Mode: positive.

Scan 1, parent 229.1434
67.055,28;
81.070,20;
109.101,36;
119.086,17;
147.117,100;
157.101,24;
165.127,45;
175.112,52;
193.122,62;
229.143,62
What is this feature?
Tentative: FA 12:2;O2 (C12H20O4, [M+H]+). Eluted at 2.3 min.
Annotated peaks: 229.143 precursor; 193.122 C12H17O2+ (loss of 2 H2O); 175.112 C12H15O+ (loss of 3 H2O); 165.127 C11H17O+ (loss of CH2O2 + H2O); 157.101 C12H13+ (loss of H8O4); 147.117 C11H15+ (loss of CH6O4); 119.086 C9H11+; 109.101 C8H13+; 81.070 C6H9+; 67.055 C5H7+

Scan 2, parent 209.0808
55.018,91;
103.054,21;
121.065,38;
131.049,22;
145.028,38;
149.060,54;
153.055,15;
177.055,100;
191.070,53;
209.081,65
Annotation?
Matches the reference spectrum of Sinapaldehyde. Formula C11H12O4, ion [M+H]+, structure C(=CC=O)c1cc(OC)c(O)c(OC)c1. Eluted at 2.3 min.
Annotated peaks: 209.081 precursor; 191.070 C11H11O3+ (loss of H2O); 177.055 C10H9O3+ feruloyl acylium; 153.055 C8H9O3+ (loss of C3H4O); 149.060 C9H9O2+ (loss of C2H4O2); 145.028 C9H5O2+ (loss of C2H8O2); 131.049 C9H7O+ (loss of C2H6O3); 121.065 C8H9O+ (loss of C3H4O3); 103.054 C8H7+; 55.018 C3H3O+

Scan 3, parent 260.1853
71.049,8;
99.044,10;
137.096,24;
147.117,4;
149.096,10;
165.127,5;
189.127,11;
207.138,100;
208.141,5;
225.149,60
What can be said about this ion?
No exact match. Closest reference: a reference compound, CC(C)(O)C1CC=C(CCO)C(O)C1 ([M+NH4]+ 218.1751), shifted by +42.0106 (+C2H2O). Likely C13H22O4, observed as [M+NH4]+. The formula is firmer than the structure. Eluted at 2.3 min.
Annotated peaks: 225.149 C13H21O3+ (loss of H2O + NH3); 207.138 C13H19O2+ (loss of 2 H2O + NH3); 189.127 C13H17O+ (loss of H9NO3); 165.127 C11H17O+ (loss of C2H9NO3); 149.096 C10H13O+; 147.117 C11H15+; 137.096 C9H13O+

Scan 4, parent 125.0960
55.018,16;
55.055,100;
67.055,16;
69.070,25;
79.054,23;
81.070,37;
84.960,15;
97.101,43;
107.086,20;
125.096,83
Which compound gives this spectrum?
The ion is C8H13O+. Eluted at 2.3 min.
Annotated peaks: 125.096 precursor; 107.086 C8H11+ (loss of H2O); 97.101 C7H13+ (loss of CO); 81.070 C6H9+ (loss of C2H4O); 79.054 C6H7+ (loss of C2H6O); 69.070 C5H9+ (loss of C3H4O); 67.055 C5H7+ (loss of C3H6O); 55.055 C4H7+ (loss of C4H6O); 55.018 C3H3O+ (loss of C5H10)

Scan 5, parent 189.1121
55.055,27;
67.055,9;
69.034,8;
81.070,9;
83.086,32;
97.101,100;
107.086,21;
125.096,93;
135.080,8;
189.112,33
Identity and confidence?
[M+H]+ of Azelaic acid (C9H16O4); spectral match. O=C(O)CCCCCCCC(=O)O Shorthand FA 9:1;O2. Eluted at 2.4 min.
Annotated peaks: 189.112 precursor; 135.080 C9H11O+ (loss of 3 H2O); 125.096 C8H13O+ (loss of CH2O2 + H2O); 107.086 C8H11+ (loss of CH6O4); 97.101 C7H13+ (loss of C2H4O4); 83.086 C6H11+; 81.070 C6H9+; 69.034 C4H5O+; 67.055 C5H7+; 55.055 C4H7+

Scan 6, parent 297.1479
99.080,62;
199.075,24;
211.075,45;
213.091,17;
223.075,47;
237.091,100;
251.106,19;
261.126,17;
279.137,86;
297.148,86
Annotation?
The ion is C19H21O3+. Eluted at 2.4 min.
Annotated peaks: 297.148 precursor; 279.137 C19H19O2+ (loss of H2O); 261.126 C19H17O+ (loss of 2 H2O); 251.106 C17H15O2+ (loss of C2H6O); 237.091 C16H13O2+ (loss of C3H8O); 223.075 C15H11O2+ (loss of C4H10O); 213.091 C14H13O2+ (loss of C5H8O); 211.075 C14H11O2+ (loss of C5H10O); 199.075 C13H11O2+ (loss of C6H10O); 99.080 C6H11O+

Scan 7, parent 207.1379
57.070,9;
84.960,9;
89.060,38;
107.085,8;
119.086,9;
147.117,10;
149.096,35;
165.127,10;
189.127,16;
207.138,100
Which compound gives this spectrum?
The ion is C13H19O2+. Possibly an in-source product of scan 3. Eluted at 2.4 min.
Annotated peaks: 207.138 precursor; 189.127 C13H17O+ (loss of H2O); 165.127 C11H17O+ (loss of C2H2O); 149.096 C10H13O+ (loss of C3H6O); 147.117 C11H15+ (loss of C2H4O2); 119.086 C9H11+ (loss of C4H8O2); 107.085 C8H11+; 57.070 C4H9+

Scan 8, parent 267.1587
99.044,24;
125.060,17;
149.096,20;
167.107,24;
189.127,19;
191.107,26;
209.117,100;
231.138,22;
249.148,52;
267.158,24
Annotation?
The ion is C15H23O4+. Eluted at 2.4 min.
Annotated peaks: 267.158 precursor; 249.148 C15H21O3+ (loss of H2O); 231.138 C15H19O2+ (loss of 2 H2O); 209.117 C12H17O3+ (loss of C3H6O); 191.107 C12H15O2+ (loss of C3H8O2); 189.127 C13H17O+ (loss of C2H6O3); 167.107 C10H15O2+; 149.096 C10H13O+; 125.060 C7H9O2+; 99.044 C5H7O2+

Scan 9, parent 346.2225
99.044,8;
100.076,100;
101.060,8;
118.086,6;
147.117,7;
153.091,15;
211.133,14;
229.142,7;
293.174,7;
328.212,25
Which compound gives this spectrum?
The ion is C17H32NO6+. Eluted at 2.4 min.
Annotated peaks: 328.212 C17H30NO5+ (loss of H2O); 293.174 C17H25O4+ (loss of 2 H2O + NH3); 229.142 C12H21O4+; 211.133 C12H19O3+; 153.091 C9H13O2+; 147.117 C11H15+; 118.086 C5H12NO2+; 101.060 C5H9O2+; 100.076 C5H10NO+; 99.044 C5H7O2+

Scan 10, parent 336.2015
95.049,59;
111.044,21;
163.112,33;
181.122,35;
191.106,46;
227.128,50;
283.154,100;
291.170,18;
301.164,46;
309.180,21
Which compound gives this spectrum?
The ion is C15H30NO7+. Eluted at 2.4 min.
Annotated peaks: 301.164 C15H25O6+ (loss of H2O + NH3); 283.154 C15H23O5+ (loss of 2 H2O + NH3); 227.128 C12H19O4+; 191.106 C12H15O2+; 181.122 C11H17O2+; 163.112 C11H15O+; 111.044 C6H7O2+; 95.049 C6H7O+

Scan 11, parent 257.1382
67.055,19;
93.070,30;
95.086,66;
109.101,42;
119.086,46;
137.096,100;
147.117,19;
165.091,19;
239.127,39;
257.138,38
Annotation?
Likely formula C13H20O5 ([M+H]+, ion C13H21O5+). Eluted at 2.4 min.
Annotated peaks: 257.138 precursor; 239.127 C13H19O4+ (loss of H2O); 165.091 C10H13O2+ (loss of C3H8O3); 147.117 C11H15+; 137.096 C9H13O+; 119.086 C9H11+; 109.101 C8H13+; 95.086 C7H11+; 93.070 C7H9+; 67.055 C5H7+

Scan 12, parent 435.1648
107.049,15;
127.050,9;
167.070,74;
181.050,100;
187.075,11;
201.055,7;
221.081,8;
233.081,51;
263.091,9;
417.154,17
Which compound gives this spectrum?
Likely formula C22H26O9 ([M+H]+, ion C22H27O9+). Eluted at 2.4 min.
Possible structures for C22H26O9 [M+H]+ (probability): Ciwujiatone, COc1cc(C(=O)C2COC(c3cc(OC)c(O)c(OC)c3)C2CO)cc(OC)c1O (49%); none of these (51%)
Annotated peaks: 417.154 C22H25O8+ (loss of H2O); 263.091 C14H15O5+; 233.081 C13H13O4+; 221.081 C12H13O4+; 201.055 C12H9O3+; 187.075 C12H11O2+; 181.050 C9H9O4+; 167.070 C9H11O3+; 107.049 C7H7O+

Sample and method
Source given for the study: environmental samples
MS platform: Q Exactive
Preparation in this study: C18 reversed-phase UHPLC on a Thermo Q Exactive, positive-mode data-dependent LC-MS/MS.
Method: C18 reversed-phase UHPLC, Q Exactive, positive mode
Study: EMP 500 Metabolomics
